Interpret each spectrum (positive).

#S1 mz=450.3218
#1 76.0396 (46) C2H6NO2+
#2 81.0701 (20) C6H9+
#3 95.0856 (20) C7H11+
#4 105.0698 (13) C8H9+
#5 107.0857 (19) C8H11+
#6 109.1012 (20) C8H13+
#7 119.0856 (14) C9H11+
#8 121.1014 (17) C9H13+
#9 133.1012 (15) C10H13+
#10 135.1169 (19) C10H15+
#11 141.0183 (11)
#12 145.1012 (21) C11H13+
#13 147.1169 (32) C11H15+
#14 149.1326 (13) C11H17+
#15 158.0813 (17) C7H12NO3+
#16 159.1170 (23) C12H15+
#17 161.1326 (30) C12H17+
#18 173.1326 (19) C13H17+
#19 175.1482 (18) C13H19+
#20 201.1637 (15) C15H21+
#21 215.1797 (21) C16H23+
#22 255.2107 (85)
#23 256.2141 (36)
#24 273.2211 (11)
#25 275.1623 (22)
#26 321.2572 (27) C24H33+ (C2H11NO5 lost)
#27 339.2682 (38) C24H35O+ (C2H9NO4 lost)
#28 414.3006 (100) C26H40NO3+ (2 H2O lost)
Which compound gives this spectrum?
C26H43NO5, [M+H]+: Glycoursodeoxycholic acid or an isomer (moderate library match). CC(CCC(=O)NCC(=O)O)C1CCC2C3C(O)CC4CC(O)CCC4(C)C3CCC12C The spectrum does not separate it from glycodeoxycholic acid (CC(CCC(=O)NCC(=O)O)C1CCC2C3CCC4CC(O)CCC4(C)C3CC(O)C12C). RT = 3.9 min

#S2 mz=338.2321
#1 60.0812 (19) C3H10N+
#2 67.0546 (2)
#3 79.0545 (7) C6H7+
#4 81.0700 (5) C6H9+
#5 85.0286 (100) C4H5O2+
#6 91.0543 (3)
#7 93.0700 (17) C7H9+
#8 95.0857 (4)
#9 103.0390 (2)
#10 105.0700 (3)
#11 107.0856 (8) C8H11+
#12 117.0698 (3)
#13 133.1012 (12) C10H13+
#14 135.1168 (29) C10H15+
#15 144.1021 (5) C7H14NO2+ (C12H18O2 lost)
#16 149.1326 (6) C11H17+ (C8H15NO4 lost)
#17 157.0497 (6) C7H9O4+ (C12H23N lost)
#18 159.1169 (7) C12H15+ (C7H17NO4 lost)
#19 177.1276 (6) C12H17O+ (C7H15NO3 lost)
#20 279.1585 (4)
#21 338.2324 (71) precursor
Best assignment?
CAR 12:3, C19H31NO4, [M+H]+; acylcarnitine by its class-specific fragments. RT = 3.9 min

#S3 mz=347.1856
#1 81.0701 (23) C6H9+
#2 93.0700 (21) C7H9+
#3 95.0856 (39) C7H11+
#4 107.0855 (26) C8H11+
#5 118.0862 (66)
#6 119.0853 (32) C9H11+
#7 121.1012 (25) C9H13+
#8 123.0804 (30) C8H11O+
#9 133.1012 (22) C10H13+
#10 135.0805 (22) C9H11O+
#11 145.1013 (20) C11H13+
#12 159.1171 (26) C12H15+ (C8H12O5 lost)
#13 161.0963 (21) C11H13O+ (C9H14O4 lost)
#14 161.1327 (20) C12H17+ (C8H10O5 lost)
#15 171.1167 (27) C13H15+ (C7H12O5 lost)
#16 175.1117 (21) C12H15O+ (C8H12O4 lost)
#17 179.1431 (22) C12H19O+ (C8H8O4 lost)
#18 183.1171 (19) C14H15+ (C6H12O5 lost)
#19 223.1483 (21) C17H19+ (C3H8O5 lost)
#20 237.1639 (23) C18H21+ (C2H6O5 lost)
#21 241.1588 (19) C17H21O+ (C3H6O4 lost)
#22 255.1745 (28) C18H23O+ (C2H4O4 lost)
#23 265.1586 (29) C19H21O+ (CH6O4 lost)
#24 283.1689 (100) C19H23O2+ (CH2O2 + H2O lost)
#25 301.1793 (56) C19H25O3+ (CH2O2 lost)
#26 311.1638 (41) C20H23O3+ (2 H2O lost)
#27 329.1748 (53) C20H25O4+ (H2O lost)
#28 347.1845 (24) precursor
What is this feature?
Composition C20H27O5+; not identified further. RT = 4.0 min

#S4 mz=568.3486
#1 95.0857 (3) C7H11+
#2 100.0757 (6)
#3 107.0855 (4) C8H11+
#4 119.0855 (3) C9H11+
#5 121.1014 (4) C9H13+
#6 135.1167 (6) C10H15+
#7 137.1326 (3)
#8 141.0180 (3) C6H5O4+
#9 147.1172 (4) C11H15+
#10 149.1324 (3) C11H17+
#11 159.1171 (3)
#12 161.1324 (5) C12H17+
#13 175.1478 (3) C13H19+
#14 201.1640 (3) C15H21+
#15 203.1434 (3)
#16 211.1487 (4) C16H19+
#17 215.1796 (9) C16H23+
#18 225.1655 (3)
#19 229.1591 (4) C16H21O+
#20 229.1953 (3) C17H25+
#21 243.1742 (3)
#22 321.2576 (13)
#23 339.2683 (29) C24H35O+
#24 340.2718 (3)
#25 356.2950 (100) C24H38NO+
#26 357.2986 (12)
#27 374.3060 (12)
#28 392.3174 (4)
Best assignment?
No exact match. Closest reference: a known compound, CC(CCC(=O)O)C1CCC2C3CCC4CC(OC5OC(C(=O)O)C(O)C(O)C5O)CCC4(C)C3CC(O)C12C ([M+H]+ 569.3320), shifted by -0.9840 (+HN -O). That gives C30H49NO9 ([M+H]+). The link is tentative. RT = 3.9 min

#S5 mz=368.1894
#1 67.0546 (35) C5H7+
#2 69.0703 (13) C5H9+
#3 79.0545 (50) C6H7+
#4 81.0700 (26) C6H9+
#5 86.0060 (15) C3H4NS+
#6 91.0543 (47) C7H7+
#7 93.0700 (41) C7H9+
#8 95.0856 (31) C7H11+
#9 105.0699 (36) C8H9+
#10 107.0856 (26) C8H11+
#11 109.1013 (21) C8H13+
#12 116.0707 (33) C5H10NO2+
#13 117.0699 (47) C9H9+
#14 119.0856 (35) C9H11+
#15 121.1011 (29) C9H13+
#16 122.0271 (83) C3H8NO2S+
#17 129.0700 (14) C10H9+
#18 131.0856 (52) C10H11+
#19 132.0114 (100) C4H6NO2S+
#20 133.1011 (22) C10H13+
#21 135.1168 (15) C10H15+
#22 145.1012 (38) C11H13+
#23 147.1169 (13) C11H15+
#24 159.1172 (23) C12H15+
#25 187.1482 (56) C14H19+ (C5H11NO4S lost)
#26 308.1675 (41) C17H26NO2S+ (C2H4O2 lost)
#27 322.1834 (30) C18H28NO2S+ (CH2O2 lost)
#28 368.1893 (96) precursor
Annotation?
C19H30NO4S+; most likely C19H29NO4S as [M+H]+. No structure assigned. RT = 4.0 min

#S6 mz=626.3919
#1 81.0701 (10) C6H9+
#2 85.0286 (5) C4H5O2+
#3 95.0857 (8) C7H11+
#4 97.0648 (25) C6H9O+
#5 107.0858 (6) C8H11+
#6 109.1013 (11) C8H13+
#7 121.1016 (7) C9H13+
#8 123.1168 (6) C9H15+
#9 135.1169 (5) C10H15+
#10 141.0182 (30) C6H5O4+
#11 145.1013 (5) C11H13+
#12 147.1166 (6) C11H15+
#13 159.1174 (6) C12H15+
#14 177.1274 (17) C12H17O+
#15 211.1480 (5) C16H19+
#16 229.1592 (6) C16H21O+
#17 269.1911 (7) C19H25O+
#18 321.2581 (5) C24H33+
#19 339.2682 (8) C24H35O+
#20 379.3001 (21)
#21 397.3105 (66) C27H41O2+
#22 398.3144 (7)
#23 414.3026 (9) C26H40NO3+
#24 415.3211 (100) C27H43O3+
#25 416.3256 (10)
#26 433.3315 (60) C27H45O4+ (C6H11NO6 lost)
#27 434.3340 (6)
#28 572.3235 (8)
Best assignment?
C33H56NO10+; most likely C33H52O10 as [M+NH4]+. No structure assigned. RT = 4.1 min

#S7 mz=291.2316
#1 81.0701 (12) C6H9+
#2 83.0856 (3)
#3 93.0700 (4) C7H9+ (C12H22O2 lost)
#4 95.0856 (6) C7H11+ (C12H20O2 lost)
#5 105.0700 (5) C8H9+ (C11H22O2 lost)
#6 107.0855 (10) C8H11+ (C11H20O2 lost)
#7 109.1014 (4) C8H13+ (C11H18O2 lost)
#8 119.0855 (5) C9H11+ (C10H20O2 lost)
#9 121.1011 (7) C9H13+ (C10H18O2 lost)
#10 131.0856 (5) C10H11+ (C9H20O2 lost)
#11 133.1012 (12) C10H13+ (C9H18O2 lost)
#12 135.1168 (16) C10H15+ (C9H16O2 lost)
#13 145.1012 (12) C11H13+ (C8H18O2 lost)
#14 147.1169 (11) C11H15+ (C8H16O2 lost)
#15 159.1169 (11) C12H15+ (C7H16O2 lost)
#16 161.1325 (8) C12H17+ (C7H14O2 lost)
#17 173.1327 (11) C13H17+ (C6H14O2 lost)
#18 175.1482 (3)
#19 185.1327 (5)
#20 187.1486 (4)
#21 199.1481 (23)
#22 201.1637 (5) C15H21+ (C4H10O2 lost)
#23 209.1167 (3)
#24 213.1638 (7) C16H21+ (C3H10O2 lost)
#25 215.1797 (39) C16H23+ (C3H8O2 lost)
#26 255.2107 (100) C19H27+ (2 H2O lost)
#27 256.2142 (8)
#28 273.2210 (18) C19H29O+ (H2O lost)
What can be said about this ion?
Composition C19H31O2+; not identified further. RT = 3.9 min

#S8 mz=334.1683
#1 55.0184 (18) C3H3O+
#2 55.0549 (6) C4H7+
#3 57.0704 (6) C4H9+
#4 67.0547 (8) C5H7+
#5 69.0702 (45) C5H9+
#6 76.0218 (61) C2H6NS+
#7 81.0700 (8) C6H9+
#8 83.0858 (19) C6H11+
#9 84.0446 (13) C4H6NO+
#10 88.0396 (8) C3H6NO2+
#11 93.0702 (9) C7H9+
#12 95.0855 (10) C7H11+
#13 97.0650 (11) C6H9O+
#14 102.0552 (7) C4H8NO2+
#15 107.0856 (10) C8H11+
#16 109.1014 (9) C8H13+
#17 118.0322 (100) C4H8NOS+
#18 130.0500 (23) C5H8NO3+
#19 135.1168 (17) C10H15+ (C5H13NO5S lost)
#20 146.0271 (93) C5H8NO2S+ (C10H20O3 lost)
#21 153.1275 (94) C10H17O+ (C5H11NO4S lost)
#22 228.1417 (64) C12H22NOS+ (C3H6O4 lost)
#23 246.1527 (17) C12H24NO2S+ (C3H4O3 lost)
#24 252.1413 (17) C14H22NOS+ (CH6O4 lost)
#25 270.1521 (18) C14H24NO2S+ (CH2O2 + H2O lost)
#26 274.1469 (7) C13H24NO3S+ (C2H4O2 lost)
#27 275.1295 (8)
#28 288.1624 (23) C14H26NO3S+ (CH2O2 lost)
Identity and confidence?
C15H28NO5S+; most likely C15H27NO5S as [M+H]+. No structure assigned. RT = 4.1 min.
Structure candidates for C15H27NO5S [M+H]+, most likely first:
  CCCCCCCC(CC(=O)O)SCC(NC(C)=O)C(=O)O (in silico) 11%
  CCCCCCCC(O)CC(=O)SCC(NC(C)=O)C(=O)O (in silico) 4%
  none of these 85%

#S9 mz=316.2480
#1 60.0812 (11) C3H10N+
#2 71.0858 (4) C5H11+
#3 85.0285 (100) C4H5O2+
#4 85.1013 (3) C6H13+
#5 86.0318 (2)
#6 99.0441 (6)
#7 144.1018 (3) C7H14NO2+ (C10H20O2 lost)
#8 155.1431 (5) C10H19O+ (C7H15NO3 lost)
#9 257.1747 (13) C14H25O4+ (C3H9N lost)
#10 299.2362 (2)
#11 316.2480 (45) precursor
Best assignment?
[M+H]+ of CAR 10:0, C17H33NO4; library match, given at the level the spectrum supports. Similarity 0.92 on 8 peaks. RT = 4.0 min

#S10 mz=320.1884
#1 55.0547 (11) C4H7+
#2 57.0704 (9) C4H9+
#3 67.0546 (7) C5H7+
#4 69.0702 (20) C5H9+
#5 71.0859 (8) C5H11+
#6 77.0058 (16) C2H5OS+
#7 79.0015 (9)
#8 81.0701 (30) C6H9+
#9 83.0857 (38) C6H11+
#10 93.0699 (13) C7H9+
#11 94.0321 (14) C2H8NOS+
#12 95.0855 (19) C7H11+
#13 96.0279 (9)
#14 97.0648 (13) C6H9O+
#15 97.1013 (33) C7H13+
#16 107.0856 (25) C8H11+
#17 109.1012 (11) C8H13+
#18 111.0805 (14) C7H11O+
#19 121.1012 (22) C9H13+ (C6H17NO4S lost)
#20 123.1169 (7) C9H15+ (C6H15NO4S lost)
#21 125.0962 (11) C8H13O+ (C7H17NO3S lost)
#22 135.1167 (9) C10H15+ (C5H15NO4S lost)
#23 163.1482 (100) C12H19+ (C3H11NO4S lost)
#24 171.1203 (29) C10H19S+ (C5H11NO4 lost)
#25 181.1587 (94) C12H21O+ (C3H9NO3S lost)
#26 199.1692 (28) C12H23O2+ (C3H7NO2S lost)
#27 303.1616 (53) C15H27O4S+ (NH3 lost)
#28 320.1891 (16) precursor
Annotation?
C15H30NO4S+; most likely C15H29NO4S as [M+H]+. No structure assigned. RT = 4.0 min.
Structure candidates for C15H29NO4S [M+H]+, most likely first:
  CCCCCCCCCC(CC(=O)O)SCC(N)C(=O)O (in silico) 18%
  none of these 82%

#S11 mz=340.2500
#1 60.0813 (13) C3H10N+
#2 67.0547 (3)
#3 69.0703 (3)
#4 81.0702 (6) C6H9+
#5 83.0858 (2)
#6 84.0810 (3)
#7 85.0286 (100) C4H5O2+
#8 86.0317 (3)
#9 93.0700 (2)
#10 95.0855 (7) C7H11+
#11 105.0700 (2)
#12 107.0856 (4)
#13 109.1010 (4)
#14 116.0142 (2)
#15 119.0854 (3)
#16 121.1011 (3)
#17 133.1009 (3)
#18 135.1167 (5) C10H15+
#19 136.1121 (2)
#20 137.1325 (7) C10H17+
#21 144.1021 (3)
#22 151.1482 (2)
#23 161.1326 (10) C12H17+ (C7H17NO4 lost)
#24 179.1069 (3)
#25 179.1432 (7) C12H19O+ (C7H15NO3 lost)
#26 189.1238 (4)
#27 281.1744 (10) C16H25O4+ (C3H9N lost)
#28 340.2483 (62) precursor
Which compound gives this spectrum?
acylcarnitine; CAR 12:2; C19H33NO4; [M+H]+. RT = 4.0 min

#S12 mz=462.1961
#1 81.0701 (3)
#2 85.0285 (5) C4H5O2+
#3 95.0856 (4) C7H11+
#4 109.1013 (4) C8H13+
#5 123.1169 (2)
#6 141.0184 (4)
#7 209.1174 (100) C12H17O3+
#8 210.1205 (5)
#9 247.1326 (3)
#10 251.1278 (51) C14H19O4+
#11 251.1998 (4)
#12 252.1308 (3)
#13 269.1380 (11) C14H21O5+ (C6H11NO6 lost)
#14 275.1281 (4)
#15 287.1615 (5)
#16 367.1382 (4)
#17 409.1495 (24) C20H25O9+ (2 H2O + NH3 lost)
#18 410.1529 (2)
#19 427.1601 (5) C20H27O10+ (H2O + NH3 lost)
Identity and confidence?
C20H32NO11+; most likely C20H28O11 as [M+NH4]+. No structure assigned. RT = 4.0 min

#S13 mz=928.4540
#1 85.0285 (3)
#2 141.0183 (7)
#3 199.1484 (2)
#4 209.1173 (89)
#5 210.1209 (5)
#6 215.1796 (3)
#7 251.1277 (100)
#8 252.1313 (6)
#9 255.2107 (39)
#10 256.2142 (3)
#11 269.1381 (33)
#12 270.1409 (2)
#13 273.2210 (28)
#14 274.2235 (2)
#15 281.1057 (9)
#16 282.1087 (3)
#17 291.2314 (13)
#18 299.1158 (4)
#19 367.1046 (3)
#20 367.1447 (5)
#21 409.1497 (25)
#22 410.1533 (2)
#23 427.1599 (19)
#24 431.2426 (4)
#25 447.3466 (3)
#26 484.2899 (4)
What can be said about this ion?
No confident match or formula. RT = 3.9 min

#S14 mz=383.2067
#1 67.0546 (61) C5H7+
#2 71.0858 (49) C5H11+
#3 81.0701 (76) C6H9+
#4 85.0285 (86) C4H5O2+
#5 91.0542 (39) C7H7+
#6 93.0700 (80) C7H9+
#7 95.0856 (52) C7H11+
#8 99.0805 (50) C6H11O+
#9 107.0492 (45) C7H7O+
#10 107.0855 (49) C8H11+
#11 109.1013 (40) C8H13+
#12 119.0855 (58) C9H11+
#13 121.1012 (56) C9H13+
#14 131.0854 (48) C10H11+
#15 133.1012 (55) C10H13+
#16 135.0805 (43) C9H11O+
#17 135.1167 (46) C10H15+
#18 145.1011 (42) C11H13+
#19 157.1013 (52) C12H13+
#20 175.1117 (69) C12H15O+
#21 185.0962 (40) C13H13O+ (C7H18O6 lost)
#22 189.1636 (39) C14H21+ (C6H10O7 lost)
#23 203.1066 (53) C13H15O2+ (C7H16O5 lost)
#24 221.1173 (100) C13H17O3+ (C7H14O4 lost)
#25 281.1372 (49) C15H21O5+ (C5H10O2 lost)
#26 329.1744 (56) C20H25O4+ (3 H2O lost)
#27 347.1857 (62) C20H27O5+ (2 H2O lost)
#28 365.1964 (73) C20H29O6+ (H2O lost)
Identity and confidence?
Composition C20H31O7+; not identified further. RT = 3.9 min

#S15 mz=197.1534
#1 55.0548 (8) C4H7+ (C8H14O2 lost)
#2 67.0546 (19) C5H7+ (C7H14O2 lost)
#3 69.0703 (8) C5H9+ (C7H12O2 lost)
#4 71.0496 (4) C4H7O+ (C8H14O lost)
#5 79.0545 (5) C6H7+ (C6H14O2 lost)
#6 81.0701 (59) C6H9+ (C6H12O2 lost)
#7 83.0857 (6) C6H11+ (C6H10O2 lost)
#8 91.0544 (5) C7H7+ (C5H14O2 lost)
#9 93.0700 (8) C7H9+ (C5H12O2 lost)
#10 95.0856 (49) C7H11+ (C5H10O2 lost)
#11 97.1015 (4) C7H13+ (C5H8O2 lost)
#12 105.0699 (8) C8H9+ (C4H12O2 lost)
#13 107.0857 (6) C8H11+ (C4H10O2 lost)
#14 109.1012 (7) C8H13+ (C4H8O2 lost)
#15 119.0856 (14) C9H11+ (C3H10O2 lost)
#16 121.0285 (7)
#17 121.1012 (7) C9H13+ (C3H8O2 lost)
#18 123.0805 (5) C8H11O+ (C4H10O lost)
#19 133.1012 (12) C10H13+ (C2H8O2 lost)
#20 135.1169 (18) C10H15+ (C2H6O2 lost)
#21 137.0969 (4)
#22 137.1326 (100) C10H17+ (C2H4O2 lost)
#23 138.1360 (4)
#24 151.0757 (6)
#25 161.1326 (33) C12H17+ (2 H2O lost)
#26 179.0704 (5)
#27 179.1070 (8)
#28 179.1432 (25) C12H19O+ (H2O lost)
Identity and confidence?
Composition C12H21O2+; not identified further. RT = 4.0 min

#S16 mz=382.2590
#1 55.0547 (2) C4H7+
#2 60.0813 (24) C3H10N+
#3 67.0546 (8) C5H7+
#4 69.0703 (4) C5H9+
#5 71.0495 (10) C4H7O+
#6 79.0545 (9) C6H7+
#7 81.0701 (19) C6H9+
#8 85.0285 (32) C4H5O2+
#9 85.0648 (2) C5H9O+
#10 91.0543 (18) C7H7+
#11 93.0699 (14) C7H9+
#12 95.0855 (27) C7H11+
#13 97.0649 (3) C6H9O+
#14 105.0699 (15) C8H9+
#15 107.0856 (8) C8H11+
#16 109.1012 (4) C8H13+
#17 111.0441 (4) C6H7O2+
#18 119.0856 (33) C9H11+
#19 121.1012 (6) C9H13+
#20 129.0546 (5) C6H9O3+
#21 133.1012 (17) C10H13+
#22 135.1168 (11) C10H15+
#23 144.1020 (8) C7H14NO2+
#24 145.0496 (2) C6H9O4+
#25 161.1326 (33) C12H17+
#26 179.1432 (5) C12H19O+
#27 213.0758 (17) C10H13O5+ (C11H23N lost)
#28 382.2590 (100) precursor
What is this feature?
Level 3: CAR 14:3;O | C21H35NO5 | [M+H]+. RT = 3.9 min

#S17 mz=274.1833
#1 55.0548 (5) C4H7+
#2 67.0546 (12) C5H7+
#3 69.0702 (11) C5H9+
#4 81.0701 (41) C6H9+ (C8H19NO2S lost)
#5 83.0857 (7) C6H11+ (C8H17NO2S lost)
#6 91.0543 (6) C7H7+ (C7H21NO2S lost)
#7 93.0700 (7) C7H9+ (C7H19NO2S lost)
#8 95.0856 (42) C7H11+ (C7H17NO2S lost)
#9 97.0650 (4)
#10 97.1014 (6) C7H13+ (C7H15NO2S lost)
#11 98.9755 (6)
#12 105.0700 (11) C8H9+ (C6H19NO2S lost)
#13 107.0856 (4) C8H11+ (C6H17NO2S lost)
#14 109.1015 (6) C8H13+ (C6H15NO2S lost)
#15 116.9859 (5)
#16 119.0856 (18) C9H11+ (C5H17NO2S lost)
#17 121.1013 (9) C9H13+ (C5H15NO2S lost)
#18 123.0804 (5) C8H11O+ (C6H17NOS lost)
#19 133.1013 (11) C10H13+ (C4H15NO2S lost)
#20 135.1170 (19) C10H15+ (C4H13NO2S lost)
#21 137.1326 (100) C10H17+ (C4H11NO2S lost)
#22 161.1326 (54) C12H17+ (C2H11NO2S lost)
#23 169.1049 (7) C10H17S+ (C4H11NO2 lost)
#24 179.1432 (39) C12H19O+ (C2H9NOS lost)
#25 190.9863 (6)
#26 197.1541 (4) C12H21O2+ (C2H7NS lost)
#27 229.1258 (6) C12H21O2S+ (C2H7N lost)
#28 257.1568 (19) C14H25O2S+ (NH3 lost)
Identity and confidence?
Best ion formula, uncertain: C14H28NO2S+. RT = 4.1 min

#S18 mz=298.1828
#1 55.0547 (8) C4H7+
#2 67.0546 (35) C5H7+
#3 69.0703 (9) C5H9+
#4 79.0545 (40) C6H7+
#5 81.0701 (37) C6H9+
#6 87.0264 (10) C4H7S+
#7 91.0543 (32) C7H7+
#8 93.0700 (39) C7H9+
#9 95.0856 (40) C7H11+
#10 97.0107 (15) C5H5S+
#11 105.0700 (39) C8H9+ (C8H19NO2S lost)
#12 107.0856 (20) C8H11+ (C8H17NO2S lost)
#13 109.1013 (30) C8H13+ (C8H15NO2S lost)
#14 115.0577 (35) C6H11S+ (C10H17NO2 lost)
#15 117.0699 (11) C9H9+ (C7H19NO2S lost)
#16 119.0856 (60) C9H11+ (C7H17NO2S lost)
#17 121.1013 (26) C9H13+ (C7H15NO2S lost)
#18 129.0734 (9) C7H13S+ (C9H15NO2 lost)
#19 131.0856 (9) C10H11+ (C6H17NO2S lost)
#20 133.1012 (32) C10H13+ (C6H15NO2S lost)
#21 141.0733 (9) C8H13S+ (C8H15NO2 lost)
#22 147.1169 (12) C11H15+ (C5H13NO2S lost)
#23 159.1170 (18) C12H15+ (C4H13NO2S lost)
#24 161.1326 (100) C12H17+ (C4H11NO2S lost)
#25 175.1482 (10) C13H19+ (C3H9NO2S lost)
#26 187.1481 (14) C14H19+ (C2H9NO2S lost)
#27 221.1360 (16)
#28 281.1567 (34) C16H25O2S+ (NH3 lost)
Annotation?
The ion is best explained as C16H28NO2S+. RT = 4.0 min

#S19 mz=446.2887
#1 76.0396 (49) C2H6NO2+
#2 81.0699 (23) C6H9+
#3 95.0855 (20) C7H11+
#4 97.0649 (46) C6H9O+
#5 107.0857 (21) C8H11+
#6 109.1013 (23) C8H13+
#7 119.0857 (19) C9H11+
#8 133.1012 (22) C10H13+
#9 145.1012 (23) C11H13+
#10 147.1172 (21) C11H15+
#11 157.1012 (19) C12H13+
#12 158.0813 (21) C7H12NO3+
#13 159.1168 (31) C12H15+
#14 163.1120 (21) C11H15O+
#15 177.1275 (34) C12H17O+
#16 193.1224 (100) C12H17O2+
#17 209.1170 (83) C12H17O3+
#18 210.1207 (47)
#19 211.1480 (20) C16H19+
#20 235.1322 (64) C14H19O3+
#21 251.1280 (23) C14H19O4+ (C12H21NO lost)
#22 252.1308 (20)
#23 317.2266 (22) C24H29+ (C2H11NO5 lost)
#24 335.2369 (81) C24H31O+ (C2H9NO4 lost)
#25 353.2478 (89) C24H33O2+ (C2H7NO3 lost)
#26 371.2580 (26) C24H35O3+ (C2H5NO2 lost)
#27 410.2686 (45) C26H36NO3+ (2 H2O lost)
#28 428.2800 (64) C26H38NO4+ (H2O lost)
Annotation?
Composition C26H40NO5+; not identified further. RT = 4.0 min

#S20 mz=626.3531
#1 76.0396 (16) C2H6NO2+
#2 81.0701 (3)
#3 95.0855 (3)
#4 107.0856 (4) C8H11+
#5 109.1012 (4)
#6 121.1012 (4) C9H13+
#7 133.1012 (3)
#8 135.1168 (7) C10H15+
#9 141.0183 (4)
#10 147.1169 (4) C11H15+
#11 149.1326 (5) C11H17+
#12 158.0814 (8) C7H12NO3+
#13 159.1169 (3)
#14 161.1326 (6) C12H17+
#15 175.1482 (4)
#16 177.1275 (3)
#17 201.1638 (5) C15H21+
#18 203.1432 (4)
#19 211.1482 (6) C16H19+
#20 215.1796 (10) C16H23+
#21 225.1640 (3)
#22 229.1590 (6) C16H21O+
#23 229.1945 (3)
#24 321.2575 (16) C24H33+
#25 339.2685 (23) C24H35O+
#26 414.3005 (100) C26H40NO3+
#27 415.3038 (9)
#28 432.3110 (11) C26H42NO4+ (C6H10O7 lost)
Identity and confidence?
C32H52NO11+; most likely C32H51NO11 as [M+H]+. No structure assigned. Class: Steroids and steroid derivatives. RT = 3.9 min.
Structure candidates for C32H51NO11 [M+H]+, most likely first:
  Glycochenodeoxycholic acid 3-glucuronide, CC(CCC(=O)NCC(=O)O)C1CCC2C3C(O)CC4CC(OC5OC(C(=O)O)C(O)C(O)C5O)CCC4(C)C3CCC12C 17%
  CC(CCC(=O)NCC(=O)O)C1CCC2C3CCC4CC(OC5OC(C(=O)O)C(O)C(O)C5O)CCC4(C)C3CC(O)C12C (in silico) 12%
  none of these 71%

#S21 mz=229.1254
#1 57.0704 (3)
#2 67.0547 (3)
#3 69.0702 (2)
#4 70.0656 (2)
#5 79.0544 (3)
#6 81.0701 (5) C6H9+ (C6H12O2S lost)
#7 85.0108 (18) C4H5S+ (C8H16O2 lost)
#8 85.1013 (3)
#9 87.0265 (6) C4H7S+ (C8H14O2 lost)
#10 93.0700 (5) C7H9+ (C5H12O2S lost)
#11 95.0856 (4)
#12 99.0264 (6) C5H7S+ (C7H14O2 lost)
#13 107.0856 (3)
#14 109.1012 (5) C8H13+ (C4H8O2S lost)
#15 113.0419 (5) C6H9S+ (C6H12O2 lost)
#16 123.1167 (2)
#17 127.0213 (20) C6H7OS+ (C6H14O lost)
#18 127.0578 (3)
#19 135.1170 (5) C10H15+ (C2H6O2S lost)
#20 145.0318 (12) C6H9O2S+ (C6H12 lost)
#21 147.1170 (3)
#22 151.0389 (3)
#23 169.1047 (100) C10H17S+ (C2H4O2 lost)
#24 170.1076 (3)
#25 183.1203 (15) C11H19S+ (CH2O2 lost)
#26 211.1150 (8) C12H19OS+ (H2O lost)
#27 229.1256 (50) precursor
What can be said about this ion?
Best ion formula, uncertain: C12H21O2S+. RT = 3.9 min

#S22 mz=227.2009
#1 55.0548 (29) C4H7+ (C10H20O2 lost)
#2 57.0704 (58) C4H9+ (C10H18O2 lost)
#3 67.0546 (24) C5H7+ (C9H20O2 lost)
#4 69.0703 (100) C5H9+ (C9H18O2 lost)
#5 71.0859 (39) C5H11+ (C9H16O2 lost)
#6 81.0701 (48) C6H9+ (C8H18O2 lost)
#7 83.0857 (70) C6H11+ (C8H16O2 lost)
#8 84.9599 (22)
#9 85.1013 (22) C6H13+ (C8H14O2 lost)
#10 93.0700 (38) C7H9+ (C7H18O2 lost)
#11 95.0856 (66) C7H11+ (C7H16O2 lost)
#12 97.0650 (29) C6H9O+ (C8H18O lost)
#13 97.1013 (49) C7H13+ (C7H14O2 lost)
#14 107.0856 (38) C8H11+ (C6H16O2 lost)
#15 109.1013 (49) C8H13+ (C6H14O2 lost)
#16 111.0805 (19) C7H11O+ (C7H16O lost)
#17 111.1169 (21) C8H15+ (C6H12O2 lost)
#18 121.1013 (43) C9H13+ (C5H14O2 lost)
#19 125.0964 (19) C8H13O+ (C6H14O lost)
#20 135.1169 (57)
#21 139.1118 (20) C9H15O+ (C5H12O lost)
#22 149.1325 (24) C11H17+ (C3H10O2 lost)
#23 153.1274 (18) C10H17O+ (C4H10O lost)
#24 160.0287 (17)
#25 163.0023 (21)
#26 167.0704 (60)
#27 191.1796 (64) C14H23+ (2 H2O lost)
#28 209.1900 (18) C14H25O+ (H2O lost)
Best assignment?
Composition C14H27O2+; not identified further. RT = 4.1 min

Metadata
Source: Homo sapiens
Instrument: Q Exactive
This injection: extract: methanol; material: urine; method: C18 positive ESI, Q Exactive; clinical group: healthy
Dataset: Amerindians UrbanizationGradient
